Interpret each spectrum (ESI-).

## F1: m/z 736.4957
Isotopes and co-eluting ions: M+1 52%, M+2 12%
(279.2345 100) <C18H31O2->
(277.2169 61) <C18H29O2->
(736.4991 41) <C41H71NO8P- (precursor)>
(280.2363 22)
(278.2171 9)
(477.2969 8) <C24H46O7P->
(140.0142 8)
(474.2544 4)
(281.2479 2)
(214.0540 2)
(476.2937 1)
(261.2343 1)
(279.2786 1)
(559.5020 1)
(120.0526 1)
(456.2420 1)
(196.0391 1)
(279.3466 1)
ID: [M-H]- of PE 18:2_18:3, C41H72NO8P (rule-based lipid annotation). Double-bond positions are not determined. Observed at 3.8 min. Energy setting: 20.

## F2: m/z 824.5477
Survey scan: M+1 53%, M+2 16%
(764.5253 100) <C43H75NO8P- (loss of C2H4O2)>
(277.2191 91)
(279.2289 66)
(280.2368 28)
(766.5176 21) <C43H75O9P-•>
(765.5511 19)
(278.2259 15)
(765.5108 13) <C43H74O9P- (loss of C2H5NO)>
(234.2386 6)
(278.2083 4)
(781.5804 4)
(391.2291 4)
(224.0754 4)
(487.2986 3)
(735.5419 3)
(155.9495 3)
(281.2480 3)
(763.9475 2)
ID: Ion C45H79NO10P-, likely [M+HCOO]- of C44H78NO8P; structure open. Class: Glycerophospholipids. Confidence 0.96. Observed at 3.9 min. Energy setting: 20.

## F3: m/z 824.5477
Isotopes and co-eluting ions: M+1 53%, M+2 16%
(277.2168 100) <C18H29O2->
(279.2303 85)
(764.5244 75) <C43H75NO8P- (loss of C2H4O2)>
(765.5294 44) <C43H76NO8P-•>
(765.5732 13)
(280.2467 12)
(168.0409 12)
(766.5280 12)
(824.5353 8) <C45H79NO10P- (precursor)>
(278.2241 6)
(822.5341 5)
(525.1763 4)
(297.8306 4)
(505.3176 4)
(279.1795 4)
(281.2319 3)
(484.2863 3)
(502.3008 3)
ID: Ion C45H79NO10P-, likely [M+HCOO]- of C44H78NO8P; structure open. Confidence 0.98. Observed at 3.9 min. Energy setting: 20.

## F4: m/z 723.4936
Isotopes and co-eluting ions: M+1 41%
(279.2322 100) <C18H31O2->
(280.2371 18)
(723.5004 15) <C41H72O8P- (precursor)>
(181.0235 3)
(461.2637 2)
(281.2405 2)
(125.0025 2)
(462.2725 2)
(281.2232 1)
ID: [M-H]- of C41H73O8P: CCCCCC=CCC=CCCCCCCCC(=O)OCC(COP(=O)(O)OCC)OC(=O)CCCCCCCC=CCC=CCCCCC, or an isomer much like it. Confidence 0.91. Observed at 3.9 min. Energy setting: 20.
Candidates for C41H73O8P [M-H]-, with the chance of each: CCCCCC=CCC=CCCCCCCCC(=O)OCC(COP(=O)(O)OCC)OC(=O)CCCCCCCC=CCC=CCCCCC (0.22); CCC=CCC=CCC=CCCCCCCCCCC(=O)OC(COC(=O)CCCCCCCC=CCCCCCC)COP(=O)(O)OCC (0.08); CCCCCC=CCC=CCCCCCCCC(=O)OCC(COP(=O)(O)OC)OC(=O)CCCCCCCC=CCC=CCCCCCC (0.05); other (0.65)

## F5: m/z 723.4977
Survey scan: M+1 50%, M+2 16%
(279.2344 100) <C18H31O2->
(280.2389 16)
(723.4948 10) <C41H72O8P- (precursor)>
(461.2482 5)
(281.2491 2) <C18H33O2->
(462.2783 1)
(124.9999 1) <C2H6O4P->
ID: [M-H]- of *OCC(COP(=O)(O)OCC)O* with * = 2 chains, 36:4 in total, C41H73O8P; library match, given at the level the spectrum supports. Observed at 3.9 min. Energy setting: 20.

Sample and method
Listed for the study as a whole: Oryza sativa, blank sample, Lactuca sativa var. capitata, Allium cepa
Instrument: Waters Xevo G2 Q-Tof
Sample metadata: organism: Lindera praecox; tissue: fruit
Data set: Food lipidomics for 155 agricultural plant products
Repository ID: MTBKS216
